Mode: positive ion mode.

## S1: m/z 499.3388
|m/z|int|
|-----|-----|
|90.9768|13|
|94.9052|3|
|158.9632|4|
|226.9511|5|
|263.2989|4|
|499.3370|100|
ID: Not annotated. Elutes at 472 s.

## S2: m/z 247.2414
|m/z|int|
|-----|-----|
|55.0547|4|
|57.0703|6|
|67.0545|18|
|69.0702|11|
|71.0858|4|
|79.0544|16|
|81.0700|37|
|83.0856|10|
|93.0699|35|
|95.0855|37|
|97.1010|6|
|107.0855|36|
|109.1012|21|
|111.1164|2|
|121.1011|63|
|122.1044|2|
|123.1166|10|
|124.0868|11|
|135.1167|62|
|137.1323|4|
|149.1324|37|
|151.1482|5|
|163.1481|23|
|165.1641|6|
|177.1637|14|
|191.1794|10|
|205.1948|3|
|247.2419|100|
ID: The ion is C18H31+. Elutes at 478 s.
Assigned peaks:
- 55.0547 C4H7+
- 57.0703 C4H9+
- 67.0545 C5H7+
- 69.0702 C5H9+
- 71.0858 C5H11+
- 79.0544 C6H7+
- 81.0700 C6H9+
- 83.0856 C6H11+
- 93.0699 C7H9+
- 95.0855 C7H11+
- 97.1010 C7H13+
- 107.0855 C8H11+
- 109.1012 C8H13+
- 121.1011 C9H13+
- 123.1166 C9H15+
- 135.1167 C10H15+
- 137.1323 C10H17+
- 149.1324 C11H17+ (C7H14 lost)
- 151.1482 C11H19+ (C7H12 lost)
- 163.1481 C12H19+ (C6H12 lost)
- 165.1641 C12H21+ (C6H10 lost)
- 177.1637 C13H21+ (C5H10 lost)
- 191.1794 C14H23+ (C4H8 lost)
- 205.1948 C15H25+ (C3H6 lost)
- 247.2419 C18H31+ (precursor)

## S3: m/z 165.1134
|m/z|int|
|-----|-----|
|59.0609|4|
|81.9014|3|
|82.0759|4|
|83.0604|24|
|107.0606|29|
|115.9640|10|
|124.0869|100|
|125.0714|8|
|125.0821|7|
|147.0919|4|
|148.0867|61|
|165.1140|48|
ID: The ion is C8H13N4+. Elutes at 561 s.
Assigned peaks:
- 59.0609 C2H7N2+
- 83.0604 C4H7N2+ (C4H6N2 lost)
- 107.0606 C6H7N2+ (C2H6N2 lost)
- 124.0869 C6H10N3+ (C2H3N lost)
- 125.0821 C5H9N4+ (C3H4 lost)
- 148.0867 C8H10N3+ (NH3 lost)
- 165.1140 C8H13N4+ (precursor)

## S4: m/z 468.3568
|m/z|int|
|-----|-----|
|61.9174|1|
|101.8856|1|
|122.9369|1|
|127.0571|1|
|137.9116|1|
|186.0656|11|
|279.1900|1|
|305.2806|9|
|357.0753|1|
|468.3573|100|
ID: No annotation. Elutes at 525 s.

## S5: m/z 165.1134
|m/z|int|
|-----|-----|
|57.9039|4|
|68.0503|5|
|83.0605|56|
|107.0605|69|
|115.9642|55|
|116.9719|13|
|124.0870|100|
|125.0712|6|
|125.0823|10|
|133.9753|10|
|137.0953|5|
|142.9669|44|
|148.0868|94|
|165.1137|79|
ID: The ion is C8H13N4+. Elutes at 530 s.
Assigned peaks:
- 68.0503 C4H6N+ (C4H7N3 lost)
- 83.0605 C4H7N2+ (C4H6N2 lost)
- 107.0605 C6H7N2+ (C2H6N2 lost)
- 124.0870 C6H10N3+ (C2H3N lost)
- 125.0823 C5H9N4+ (C3H4 lost)
- 148.0868 C8H10N3+ (NH3 lost)
- 165.1137 C8H13N4+ (precursor)

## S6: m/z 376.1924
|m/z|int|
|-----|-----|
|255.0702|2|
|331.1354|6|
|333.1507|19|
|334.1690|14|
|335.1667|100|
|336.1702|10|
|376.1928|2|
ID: Unknown. Elutes at 474 s.

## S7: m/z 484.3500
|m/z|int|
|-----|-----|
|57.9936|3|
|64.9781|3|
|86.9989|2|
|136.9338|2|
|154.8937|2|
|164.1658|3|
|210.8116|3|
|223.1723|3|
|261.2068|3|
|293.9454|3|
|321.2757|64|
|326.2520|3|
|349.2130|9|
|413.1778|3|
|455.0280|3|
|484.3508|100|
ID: Unknown. Elutes at 470 s.

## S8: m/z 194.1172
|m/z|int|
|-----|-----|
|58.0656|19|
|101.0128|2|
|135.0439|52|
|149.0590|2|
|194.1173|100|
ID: Ion C11H16NO2+, likely [M+H]+ of C11H15NO2; structure open. Elutes at 562 s.
Candidates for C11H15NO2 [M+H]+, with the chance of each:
- 1,3-Benzodioxolylbutanamine, CCC(N)Cc1ccc2c(c1)OCO2 12%
- 3-[[ethyl(methyl)amino]methyl]benzoic acid, CCN(C)Cc1cccc(C(=O)O)c1 6%
- none of these 82%
Assigned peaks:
- 58.0656 C3H8N+
- 135.0439 C8H7O2+ (C3H9N lost)
- 149.0590 C9H9O2+ (C2H7N lost)
- 194.1173 C11H16NO2+ (precursor)

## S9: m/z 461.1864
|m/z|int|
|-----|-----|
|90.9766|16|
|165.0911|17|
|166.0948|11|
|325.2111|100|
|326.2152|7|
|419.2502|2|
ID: Not annotated. Elutes at 474 s.

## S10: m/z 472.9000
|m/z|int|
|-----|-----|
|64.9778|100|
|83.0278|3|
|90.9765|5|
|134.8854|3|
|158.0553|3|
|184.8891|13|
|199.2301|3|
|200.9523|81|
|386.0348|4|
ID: Unassigned. Elutes at 541 s.

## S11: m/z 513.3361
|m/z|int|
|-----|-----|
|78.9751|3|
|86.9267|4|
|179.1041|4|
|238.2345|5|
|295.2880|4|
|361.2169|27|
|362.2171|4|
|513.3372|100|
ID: Unknown. Elutes at 463 s.

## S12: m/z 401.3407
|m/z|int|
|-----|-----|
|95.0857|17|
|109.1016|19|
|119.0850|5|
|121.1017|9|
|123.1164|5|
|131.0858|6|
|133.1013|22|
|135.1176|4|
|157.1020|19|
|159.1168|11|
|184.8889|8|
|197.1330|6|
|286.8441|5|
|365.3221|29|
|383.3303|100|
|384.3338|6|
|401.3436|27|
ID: The ion is C27H45O2+. Likely class: Steroids and steroid derivatives. Elutes at 503 s.
Assigned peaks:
- 95.0857 C7H11+
- 109.1016 C8H13+
- 119.0850 C9H11+
- 121.1017 C9H13+
- 123.1164 C9H15+
- 131.0858 C10H11+
- 133.1013 C10H13+
- 135.1176 C10H15+
- 157.1020 C12H13+
- 159.1168 C12H15+
- 197.1330 C15H17+
- 383.3303 C27H43O+ (H2O lost)
- 401.3436 C27H45O2+ (precursor)

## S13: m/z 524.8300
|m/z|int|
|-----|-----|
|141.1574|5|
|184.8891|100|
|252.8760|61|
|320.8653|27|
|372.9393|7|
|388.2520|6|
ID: Unknown. Elutes at 543 s.

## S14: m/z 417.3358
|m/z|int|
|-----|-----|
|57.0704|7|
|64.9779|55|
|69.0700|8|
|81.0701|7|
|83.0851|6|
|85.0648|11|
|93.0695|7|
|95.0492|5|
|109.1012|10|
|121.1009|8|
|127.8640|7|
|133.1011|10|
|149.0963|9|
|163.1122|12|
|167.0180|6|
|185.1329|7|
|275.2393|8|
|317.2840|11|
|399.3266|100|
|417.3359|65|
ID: The ion is C27H45O3+. Elutes at 515 s.
Assigned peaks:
- 57.0704 C4H9+
- 69.0700 C5H9+
- 81.0701 C6H9+
- 83.0851 C6H11+
- 85.0648 C5H9O+
- 93.0695 C7H9+
- 95.0492 C6H7O+
- 109.1012 C8H13+
- 121.1009 C9H13+
- 133.1011 C10H13+
- 149.0963 C10H13O+
- 163.1122 C11H15O+
- 185.1329 C14H17+
- 317.2840 C22H37O+
- 399.3266 C27H43O2+ (H2O lost)
- 417.3359 C27H45O3+ (precursor)

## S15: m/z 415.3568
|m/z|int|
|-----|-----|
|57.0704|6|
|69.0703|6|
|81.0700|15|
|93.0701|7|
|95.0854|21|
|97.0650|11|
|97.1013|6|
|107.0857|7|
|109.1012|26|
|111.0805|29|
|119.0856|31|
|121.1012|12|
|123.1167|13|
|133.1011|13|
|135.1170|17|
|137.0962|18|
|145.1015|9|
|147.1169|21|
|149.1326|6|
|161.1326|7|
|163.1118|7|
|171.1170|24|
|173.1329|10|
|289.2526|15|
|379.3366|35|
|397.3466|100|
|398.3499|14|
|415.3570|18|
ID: Ion C28H47O2+, likely [M+H]+ of C28H46O2; structure open. Likely class: Steroids and steroid derivatives. Elutes at 526 s.
Assigned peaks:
- 57.0704 C4H9+
- 69.0703 C5H9+
- 81.0700 C6H9+
- 93.0701 C7H9+
- 95.0854 C7H11+
- 97.0650 C6H9O+
- 97.1013 C7H13+
- 107.0857 C8H11+
- 109.1012 C8H13+
- 111.0805 C7H11O+
- 119.0856 C9H11+
- 121.1012 C9H13+
- 123.1167 C9H15+
- 133.1011 C10H13+
- 135.1170 C10H15+
- 137.0962 C9H13O+
- 145.1015 C11H13+
- 147.1169 C11H15+
- 149.1326 C11H17+
- 161.1326 C12H17+
- 163.1118 C11H15O+
- 171.1170 C13H15+
- 173.1329 C13H17+
- 289.2526 C20H33O+
- 379.3366 C28H43+ (2 H2O lost)
- 397.3466 C28H45O+ (H2O lost)
- 415.3570 C28H47O2+ (precursor)

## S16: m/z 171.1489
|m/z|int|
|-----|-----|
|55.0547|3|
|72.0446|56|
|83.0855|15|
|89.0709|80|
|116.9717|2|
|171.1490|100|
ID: Ion C9H19N2O+, likely [M+H]+ of C9H18N2O; structure open. Elutes at 580 s.
Candidates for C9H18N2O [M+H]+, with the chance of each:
- 3-Cyclohexyl-1,1-dimethylurea, CN(C)C(=O)NC1CCCCC1 28%
- none of these 72%
Assigned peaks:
- 72.0446 C3H6NO+ (C6H13N lost)
- 83.0855 C6H11+ (C3H8N2O lost)
- 89.0709 C3H9N2O+ (C6H10 lost)
- 171.1490 C9H19N2O+ (precursor)

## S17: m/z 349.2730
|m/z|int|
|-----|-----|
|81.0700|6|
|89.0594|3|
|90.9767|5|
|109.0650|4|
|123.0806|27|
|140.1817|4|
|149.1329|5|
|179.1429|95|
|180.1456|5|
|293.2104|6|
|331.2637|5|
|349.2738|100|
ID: The ion is C22H37O3+. Elutes at 477 s.
Assigned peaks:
- 81.0700 C6H9+
- 123.0806 C8H11O+
- 149.1329 C11H17+
- 179.1429 C12H19O+
- 293.2104 C18H29O3+ (C4H8 lost)
- 331.2637 C22H35O2+ (H2O lost)
- 349.2738 C22H37O3+ (precursor)

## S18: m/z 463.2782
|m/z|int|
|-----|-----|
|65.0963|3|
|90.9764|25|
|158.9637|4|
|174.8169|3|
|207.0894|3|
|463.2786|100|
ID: No confident match or formula. Elutes at 548 s.

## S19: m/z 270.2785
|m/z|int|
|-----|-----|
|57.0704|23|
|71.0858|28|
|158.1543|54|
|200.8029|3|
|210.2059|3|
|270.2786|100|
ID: Ion C17H36NO+, likely [M+H]+ of C17H35NO; structure open. Elutes at 471 s.
Candidates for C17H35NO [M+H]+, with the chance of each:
- N,N-bis(2-ethylhexyl)formamide, CCCCC(CC)CN(C=O)CC(CC)CCCC 28%
- N,N-dioctylformamide, CCCCCCCCN(C=O)CCCCCCCC 6%
- N-octylnonanamide, CCCCCCCCNC(=O)CCCCCCCC 4%
- none of these 62%
Assigned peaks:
- 57.0704 C4H9+
- 71.0858 C5H11+
- 158.1543 C9H20NO+
- 270.2786 C17H36NO+ (precursor)

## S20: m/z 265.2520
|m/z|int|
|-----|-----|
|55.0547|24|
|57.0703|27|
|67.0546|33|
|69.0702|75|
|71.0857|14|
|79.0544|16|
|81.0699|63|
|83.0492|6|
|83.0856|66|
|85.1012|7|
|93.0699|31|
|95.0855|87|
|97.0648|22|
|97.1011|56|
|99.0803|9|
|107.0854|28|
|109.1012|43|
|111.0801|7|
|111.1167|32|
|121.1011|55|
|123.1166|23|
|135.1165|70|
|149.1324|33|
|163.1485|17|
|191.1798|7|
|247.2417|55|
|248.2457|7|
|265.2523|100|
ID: The ion is C18H33O+. Likely class: Fatty Acyls. Elutes at 476 s.
Assigned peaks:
- 55.0547 C4H7+
- 57.0703 C4H9+
- 67.0546 C5H7+
- 69.0702 C5H9+
- 71.0857 C5H11+
- 79.0544 C6H7+
- 81.0699 C6H9+
- 83.0492 C5H7O+
- 83.0856 C6H11+
- 85.1012 C6H13+
- 93.0699 C7H9+
- 95.0855 C7H11+
- 97.0648 C6H9O+
- 97.1011 C7H13+
- 99.0803 C6H11O+
- 107.0854 C8H11+
- 109.1012 C8H13+
- 111.0801 C7H11O+
- 111.1167 C8H15+
- 121.1011 C9H13+
- 123.1166 C9H15+
- 135.1165 C10H15+
- 149.1324 C11H17+
- 163.1485 C12H19+
- 191.1798 C14H23+ (C4H10O lost)
- 247.2417 C18H31+ (H2O lost)
- 265.2523 C18H33O+ (precursor)

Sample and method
Species: Rattus norvegicus
Instrument: Q Exactive
Preparation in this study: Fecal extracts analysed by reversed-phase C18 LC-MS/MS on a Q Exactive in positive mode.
Material: feces
Treatment: control diet
Setting: normal light-dark cycle
Data set: ONR Primary - Rat - fecal
Repository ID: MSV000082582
